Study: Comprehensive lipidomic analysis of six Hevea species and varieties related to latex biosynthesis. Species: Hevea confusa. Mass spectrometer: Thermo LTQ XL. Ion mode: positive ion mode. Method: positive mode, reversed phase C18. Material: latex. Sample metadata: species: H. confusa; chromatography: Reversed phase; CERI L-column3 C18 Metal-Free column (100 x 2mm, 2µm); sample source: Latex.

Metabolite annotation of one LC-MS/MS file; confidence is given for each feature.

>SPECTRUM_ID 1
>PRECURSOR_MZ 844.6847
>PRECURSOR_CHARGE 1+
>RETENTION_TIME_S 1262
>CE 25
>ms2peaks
262.252  113 <C18H32N+>
263.233  32
280.262  172 <C18H34NO+>
298.273  71 <C18H36NO2+>
646.611  180 <C42H80NO3+>
664.620  1000 <C42H82NO4+>
682.631  705 <C42H84NO5+>
Result: Likely formula C48H93NO10 ([M+H]+, ion C48H94NO10+). Class: Sphingolipids.

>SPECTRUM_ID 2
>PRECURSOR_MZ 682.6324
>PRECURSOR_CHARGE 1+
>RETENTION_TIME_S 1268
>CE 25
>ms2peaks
262.253  219
263.239  58
280.263  278 <C18H34NO+>
298.273  128 <C18H36NO2+>
309.213  33
384.383  77 <C24H50NO2+>
628.597  44
646.609  219 <C42H80NO3+ (2 H2O lost)>
647.608  43
664.621  1000 <C42H82NO4+ (H2O lost)>
665.626  314
682.633  523 <C42H84NO5+ (precursor)>
Result: Likely formula C42H83NO5 ([M+H]+, ion C42H84NO5+). Class: Sphingolipids.

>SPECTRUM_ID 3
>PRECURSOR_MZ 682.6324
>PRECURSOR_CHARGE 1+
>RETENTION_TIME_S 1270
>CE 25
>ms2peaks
108.865  35
141.185  32
171.990  36
262.252  194 <C18H32N+>
263.237  48
273.188  32
280.263  217
298.273  89 <C18H36NO2+>
323.765  31
359.404  40
384.382  56 <C24H50NO2+>
509.662  32
590.767  37
633.654  38
646.607  202
664.621  1000 <C42H82NO4+ (H2O lost)>
665.626  319
682.632  972 <C42H84NO5+ (precursor)>
Result: Likely formula C42H83NO5 ([M+H]+, ion C42H84NO5+). Class: Sphingolipids.

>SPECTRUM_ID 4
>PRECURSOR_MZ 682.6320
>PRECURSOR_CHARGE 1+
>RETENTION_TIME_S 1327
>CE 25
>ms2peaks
165.141  34
244.846  32
262.253  184 <C18H32N+>
263.238  75
280.263  237
298.274  128
335.316  37
464.338  36
563.783  36
620.715  36
646.613  241
647.618  48
664.621  1000 <C42H82NO4+ (H2O lost)>
665.625  398
682.633  670 <C42H84NO5+ (precursor)>
Result: Likely formula C42H83NO5 ([M+H]+, ion C42H84NO5+). Class: Sphingolipids.

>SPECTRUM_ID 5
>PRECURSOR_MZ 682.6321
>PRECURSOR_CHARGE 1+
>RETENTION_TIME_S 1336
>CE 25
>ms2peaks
119.836  33
144.818  35
262.253  211 <C18H32N+>
263.236  40
269.794  39
280.263  259 <C18H34NO+>
286.219  42
298.273  124 <C18H36NO2+>
331.003  36
384.383  56 <C24H50NO2+>
445.291  31
519.506  33
542.659  37
646.611  214 <C42H80NO3+ (2 H2O lost)>
664.621  1000 <C42H82NO4+ (H2O lost)>
665.625  340
682.632  522 <C42H84NO5+ (precursor)>
Result: Likely formula C42H83NO5 ([M+H]+, ion C42H84NO5+). Class: Sphingolipids.

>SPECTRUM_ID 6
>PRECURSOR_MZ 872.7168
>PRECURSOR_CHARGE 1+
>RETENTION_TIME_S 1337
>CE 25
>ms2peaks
198.917  84
207.975  77
228.801  81
280.262  197 <C18H34NO+>
430.290  103
463.407  79
581.144  86
692.652  1000 <C44H86NO4+>
710.661  591 <C44H88NO5+>
715.824  92
724.965  95
775.280  78
814.765  81
868.982  92
Result: Likely formula C50H97NO10 ([M+H]+, ion C50H98NO10+).

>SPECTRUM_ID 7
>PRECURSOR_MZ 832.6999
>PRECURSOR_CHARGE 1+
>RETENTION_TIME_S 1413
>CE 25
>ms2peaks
135.115  51
161.131  46
243.209  37
397.381  1000 <C29H49+>
401.288  103 <C22H41O6+>
464.374  33
578.297  33
Result: Sitoindoside I, CCCCCCCCCCCCCCCC(=O)OCC1OC(OC2CCC3(C)C(=CCC4C3CCC3(C)C(C(C)CCC(CC)C(C)C)CCC43)C2)C(O)C(O)C1O or a close isomer (C51H90O7, [M+NH4]+). Class: Steroids and steroid derivatives.
Possible structures for C51H90O7 [M+NH4]+ (probability): 0.15 Sitoindoside I, CCCCCCCCCCCCCCCC(=O)OCC1OC(OC2CCC3(C)C(=CCC4C3CCC3(C)C(C(C)CCC(CC)C(C)C)CCC43)C2)C(O)C(O)C1O; 0.07 CCC(CCC(C)C1CCC2C3CC=C4CC(OC5OC(COC(=O)CCCCCCCCCCCCC(C)C)C(O)C(O)C5O)CCC4(C)C3CCC12C)C(C)C; 0.04 CCCCCCCCCCCCCCCC(=O)OC1C(CO)OC(OC2CCC3(C)C(=CCC4C3CCC3(C)C(C(C)CCC(CC)C(C)C)CCC43)C2)C(O)C1O; 0.03 CCCCCCCCCCCCCCCC(=O)OC1C(O)C(CO)OC(OC2CCC3(C)C(=CCC4C3CCC3(C)C(C(C)CCC(CC)C(C)C)CCC43)C2)C1O; 0.71 none of these

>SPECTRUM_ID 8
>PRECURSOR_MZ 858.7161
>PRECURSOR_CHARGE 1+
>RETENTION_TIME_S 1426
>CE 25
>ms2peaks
135.116  46 <C10H15+>
147.116  48 <C11H15+>
161.132  65 <C12H17+>
175.146  37
203.177  33
397.381  1000 <C29H49+>
409.292  43 <C24H41O5+>
647.470  51
Result: Sitoindoside II, CCCCCCCCC=CCCCCCCCC(=O)OCC1OC(OC2CCC3(C)C(=CCC4C3CCC3(C)C(C(C)CCC(CC)C(C)C)CCC43)C2)C(O)C(O)C1O or a close isomer (C53H92O7, [M+NH4]+). Class: Steroids and steroid derivatives.
Possible structures for C53H92O7 [M+NH4]+ (probability): 0.45 Sitoindoside II, CCCCCCCCC=CCCCCCCCC(=O)OCC1OC(OC2CCC3(C)C(=CCC4C3CCC3(C)C(C(C)CCC(CC)C(C)C)CCC43)C2)C(O)C(O)C1O; 0.55 none of these

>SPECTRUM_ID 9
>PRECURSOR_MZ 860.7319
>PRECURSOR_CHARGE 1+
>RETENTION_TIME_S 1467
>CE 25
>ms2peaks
135.116  40 <C10H15+>
147.116  56 <C11H15+>
161.132  65 <C12H17+>
243.209  33 <C18H27+>
397.381  1000 <C29H49+>
411.306  30
429.320  73 <C24H45O6+>
Result: Level 3: C53H94O7 | [M+NH4]+ | CCCCCCCCCCCCCCCCCC(=O)OCC1OC(OC2CCC3(C)C(=CCC4C3CCC3(C)C(C(C)CCC(CC)C(C)C)CCC43)C2)C(O)C(O)C1O or isomer Branching and double-bond position are not determined by this spectrum. Compound class: Lipids and lipid-like molecules / Steroids and steroid derivatives.

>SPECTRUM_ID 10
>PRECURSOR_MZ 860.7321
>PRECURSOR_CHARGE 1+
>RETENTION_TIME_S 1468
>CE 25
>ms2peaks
135.116  46 <C10H15+>
147.116  53 <C11H15+>
161.132  67 <C12H17+>
175.147  34 <C13H19+>
215.178  31 <C16H23+>
243.210  41 <C18H27+>
257.225  31 <C19H29+>
397.381  1000 <C29H49+>
411.308  30
429.319  82 <C24H45O6+>
Result: C53H94O7, [M+NH4]+: CCCCCCCCCCCCCCCCCC(=O)OCC1OC(OC2CCC3(C)C(=CCC4C3CCC3(C)C(C(C)CCC(CC)C(C)C)CCC43)C2)C(O)C(O)C1O or an isomer (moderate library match). Branching and double-bond position are not determined by this spectrum. (Lipids and lipid-like molecules > Steroids and steroid derivatives)

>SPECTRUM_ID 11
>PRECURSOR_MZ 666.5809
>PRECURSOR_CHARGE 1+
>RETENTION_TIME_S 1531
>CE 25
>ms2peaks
123.116  251 <C9H15+>
135.080  338 <C9H11O+>
137.132  384 <C10H17+>
149.132  336 <C11H17+>
153.090  1000 <C9H13O2+>
163.147  225 <C12H19+>
187.112  211
191.107  271 <C12H15O2+>
191.179  492 <C14H23+>
205.121  387 <C13H17O2+>
205.194  313 <C15H25+>
219.138  494 <C14H19O2+>
237.222  304
389.304  453
429.335  688 <C28H45O3+>
457.367  226 <C30H49O3+>
649.553  825 <C44H73O3+ (NH3 lost)>
666.579  263 <C44H76NO3+ (precursor)>
Result: Likely formula C44H72O3 ([M+NH4]+, ion C44H76NO3+).
Possible structures for C44H72O3 [M+NH4]+ (probability): 0.09 CCCCCCCCCCCCCCCC(=O)Oc1cc2c(c(C)c1C)OC(C)(CCC=C(C)CCC=C(C)CCC=C(C)C)CC2 (in silico); 0.04 CCCCCCCCCCCCCCC(=O)Oc1c(C)c(C)c2c(c1C)CCC(C)(CCC=C(C)CCC=C(C)CCC=C(C)C)O2 (in silico); 0.03 CCCCCCCCCCCCCCCC(=O)Oc1cc(C)c2c(c1C)CCC(C)(CCC=C(C)CCC=C(C)CCC=C(C)C)O2 (in silico); 0.84 none of these

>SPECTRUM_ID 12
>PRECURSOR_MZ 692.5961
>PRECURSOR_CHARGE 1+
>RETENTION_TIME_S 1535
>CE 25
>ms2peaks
109.100  516 <C8H13+>
123.116  509 <C9H15+>
135.080  319 <C9H11O+>
135.117  343 <C10H15+>
137.132  494 <C10H17+>
149.132  458 <C11H17+>
151.076  339
153.091  319
163.148  419 <C12H19+>
187.111  288 <C13H15O+>
191.107  624 <C12H15O2+>
191.179  728 <C14H23+>
205.121  514 <C13H17O2+>
205.194  449 <C15H25+>
219.137  662 <C14H19O2+>
415.321  646
455.351  757 <C30H47O3+>
675.569  1000 <C46H75O3+ (NH3 lost)>
Result: Likely formula C46H74O3 ([M+NH4]+, ion C46H78NO3+).
Possible structures for C46H74O3 [M+NH4]+ (probability): 0.17 CCCCCCCCC=CCCCCCCCC(=O)Oc1cc2c(c(C)c1C)OC(C)(CCC=C(C)CCC=C(C)CCC=C(C)C)CC2 (in silico); 0.04 CCCCCCCCC=CCCCCCCCC(=O)Oc1cc(C)c2c(c1C)CCC(C)(CCC=C(C)CCC=C(C)CCC=C(C)C)O2 (in silico); 0.79 none of these

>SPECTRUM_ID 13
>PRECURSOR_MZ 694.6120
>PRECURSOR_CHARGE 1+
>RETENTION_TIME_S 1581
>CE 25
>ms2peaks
109.101  296 <C8H13+>
123.116  282 <C9H15+>
135.080  369 <C9H11O+>
137.132  270 <C10H17+>
149.132  363 <C11H17+>
153.091  1000 <C9H13O2+>
163.148  269 <C12H19+>
187.111  259 <C13H15O+>
191.106  327 <C12H15O2+>
191.179  548 <C14H23+>
205.122  409 <C13H17O2+>
205.195  326 <C15H25+>
219.138  525 <C14H19O2+>
247.242  293 <C18H31+>
265.252  409 <C18H33O+>
417.336  403
457.367  770 <C30H49O3+>
677.586  913
Result: Likely formula C46H76O3 ([M+NH4]+, ion C46H80NO3+). Class: Prenol lipids.
Possible structures for C46H76O3 [M+NH4]+ (probability): 0.11 CCCCCCCCCCCCCCCCCC(=O)Oc1cc2c(c(C)c1C)OC(C)(CCC=C(C)CCC=C(C)CCC=C(C)C)CC2 (in silico); 0.89 none of these

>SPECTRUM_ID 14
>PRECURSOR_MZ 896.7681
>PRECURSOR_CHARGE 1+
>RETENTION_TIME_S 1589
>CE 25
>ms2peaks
263.236  58 <C18H31O+>
337.273  33
597.486  35
599.501  1000 <C39H67O4+>
601.515  31
879.739  82 <C57H99O6+ (NH3 lost)>
Result: Lipid: TG 54:6 (C57H98O6, [M+NH4]+).

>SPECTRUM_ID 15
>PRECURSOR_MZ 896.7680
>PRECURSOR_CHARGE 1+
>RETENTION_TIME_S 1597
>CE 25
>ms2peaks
263.236  55 <C18H31O+>
337.272  32
597.485  102 <C39H65O4+>
599.501  1000 <C39H67O4+>
601.516  107 <C39H69O4+>
879.739  91 <C57H99O6+ (NH3 lost)>
Result: [M+NH4]+ of TG 54:6, C57H98O6 (rule-based lipid annotation).

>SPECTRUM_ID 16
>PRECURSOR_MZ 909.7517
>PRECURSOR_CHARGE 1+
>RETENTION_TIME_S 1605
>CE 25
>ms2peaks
109.101  31
263.235  37
265.252  50 <C18H33O+>
291.231  1000 <C19H31O2+>
292.234  51
347.257  229 <C22H35O3+>
601.517  669 <C39H69O4+>
602.521  92
627.496  442 <C40H67O5+>
628.499  96
629.510  469 <C40H69O5+>
630.512  58
909.751  506 <C58H101O7+ (precursor)>
Result: Likely formula C58H100O7 ([M+H]+, ion C58H101O7+). Class: Glycerolipids.
Possible structures for C58H100O7 [M+H]+ (probability): 0.17 CCCCCC=CCC=CCCCCCCCC(=O)OC(COC(=O)CCCCCCCC=CCCCCCCCC)COC(=O)CCCCCCCCc1oc(CCCCC)cc1C (in silico); 0.83 none of these

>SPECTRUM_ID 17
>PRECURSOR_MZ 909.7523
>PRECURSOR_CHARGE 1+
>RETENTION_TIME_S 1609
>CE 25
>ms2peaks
109.101  40
135.115  32
263.235  37
265.252  44 <C18H33O+>
289.215  39
291.231  1000 <C19H31O2+>
292.234  65
329.247  32
347.257  227 <C22H35O3+>
601.516  622 <C39H69O4+>
602.522  98
627.496  441 <C40H67O5+>
628.501  77
629.511  419 <C40H69O5+>
630.514  71
909.751  458 <C58H101O7+ (precursor)>
Result: Likely formula C58H100O7 ([M+H]+, ion C58H101O7+). Class: Glycerolipids.
Possible structures for C58H100O7 [M+H]+ (probability): 0.17 CCCCCC=CCC=CCCCCCCCC(=O)OC(COC(=O)CCCCCCCC=CCCCCCCCC)COC(=O)CCCCCCCCc1oc(CCCCC)cc1C (in silico); 0.83 none of these

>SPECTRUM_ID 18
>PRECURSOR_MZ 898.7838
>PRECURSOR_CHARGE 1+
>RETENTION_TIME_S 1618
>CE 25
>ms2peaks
263.236  61 <C18H31O+>
599.501  553 <C39H67O4+>
601.517  1000 <C39H69O4+>
881.756  79 <C57H101O6+ (NH3 lost)>
Result: Lipid: TG 54:5 (C57H100O6, [M+NH4]+).

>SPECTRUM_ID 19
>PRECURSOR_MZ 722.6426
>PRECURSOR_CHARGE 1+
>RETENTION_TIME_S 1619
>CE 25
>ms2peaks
109.101  322 <C8H13+>
123.116  309 <C9H15+>
135.080  336 <C9H11O+>
137.132  304 <C10H17+>
149.132  383 <C11H17+>
153.091  1000 <C9H13O2+>
163.148  256 <C12H19+>
187.111  264 <C13H15O+>
191.106  353 <C12H15O2+>
191.179  528 <C14H23+>
205.122  460 <C13H17O2+>
205.195  341 <C15H25+>
219.138  592 <C14H19O2+>
293.283  531 <C20H37O+>
445.366  334 <C29H49O3+>
485.398  791 <C32H53O3+>
513.429  248 <C34H57O3+>
705.616  929 <C48H81O3+ (NH3 lost)>
Result: Likely formula C48H80O3 ([M+NH4]+, ion C48H84NO3+).

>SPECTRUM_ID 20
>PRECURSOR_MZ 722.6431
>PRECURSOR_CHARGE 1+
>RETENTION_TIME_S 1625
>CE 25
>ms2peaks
109.101  264 <C8H13+>
123.116  325 <C9H15+>
135.080  310 <C9H11O+>
137.132  284 <C10H17+>
149.132  378 <C11H17+>
153.091  1000 <C9H13O2+>
163.148  239 <C12H19+>
187.111  212 <C13H15O+>
191.106  332 <C12H15O2+>
191.179  516 <C14H23+>
205.122  446 <C13H17O2+>
205.195  352 <C15H25+>
219.138  565 <C14H19O2+>
293.284  502
445.367  308
485.398  727
513.428  205 <C34H57O3+>
705.617  778 <C48H81O3+ (NH3 lost)>
Result: Likely formula C48H80O3 ([M+NH4]+, ion C48H84NO3+).

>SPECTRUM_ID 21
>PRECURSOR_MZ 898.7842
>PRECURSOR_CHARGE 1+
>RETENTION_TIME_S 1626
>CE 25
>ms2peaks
263.236  58 <C18H31O+>
597.485  60 <C39H65O4+>
599.501  525 <C39H67O4+>
601.517  1000 <C39H69O4+>
603.531  100 <C39H71O4+>
881.756  86 <C57H101O6+ (NH3 lost)>
Result: [M+NH4]+ of TG 54:5, C57H100O6 (rule-based lipid annotation).

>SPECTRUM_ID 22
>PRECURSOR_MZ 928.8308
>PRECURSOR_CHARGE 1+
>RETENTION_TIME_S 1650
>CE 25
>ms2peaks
121.028  96 <C7H5O2+>
146.918  98
333.074  1000
334.078  146
359.287  101
599.499  469 <C39H67O4+>
600.502  159
601.524  166
603.528  109
629.548  910 <C41H73O4+>
630.552  280
631.569  118
640.819  111
780.945  115
835.678  98
909.230  385
910.230  200
911.226  101
Result: [M+NH4]+ of TG 56:4, C59H106O6 (rule-based lipid annotation).

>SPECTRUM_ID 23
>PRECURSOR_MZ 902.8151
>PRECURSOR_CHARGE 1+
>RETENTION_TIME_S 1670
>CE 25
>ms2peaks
263.236  59 <C18H31O+>
265.252  47
599.501  99
600.503  35
601.517  692 <C39H69O4+>
602.521  35
603.532  1000 <C39H71O4+>
604.537  80
605.548  623 <C39H73O4+>
885.791  30
Result: [M+NH4]+ of TG 54:3, C57H104O6 (rule-based lipid annotation).

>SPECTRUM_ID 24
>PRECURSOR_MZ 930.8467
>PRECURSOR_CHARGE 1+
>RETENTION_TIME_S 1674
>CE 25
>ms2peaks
101.943  49
182.021  50
263.238  76
334.076  60
397.448  51
534.691  55
543.305  56
599.500  537
600.505  171
601.515  221 <C39H69O4+>
602.518  92
603.519  60
629.544  159
631.563  1000 <C41H75O4+>
632.566  529
633.575  112
813.132  54
911.243  75
Result: Lipid: TG 56:3 (C59H108O6, [M+NH4]+).

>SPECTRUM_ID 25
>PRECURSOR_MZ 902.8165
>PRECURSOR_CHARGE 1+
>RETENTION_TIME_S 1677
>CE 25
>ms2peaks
109.100  31
263.236  55 <C18H31O+>
265.251  54 <C18H33O+>
599.500  69
600.507  33
601.517  929 <C39H69O4+>
602.522  45
603.532  1000 <C39H71O4+>
604.535  74
605.548  795 <C39H73O4+>
885.793  32
Result: [M+NH4]+ of TG 54:3, C57H104O6 (rule-based lipid annotation).
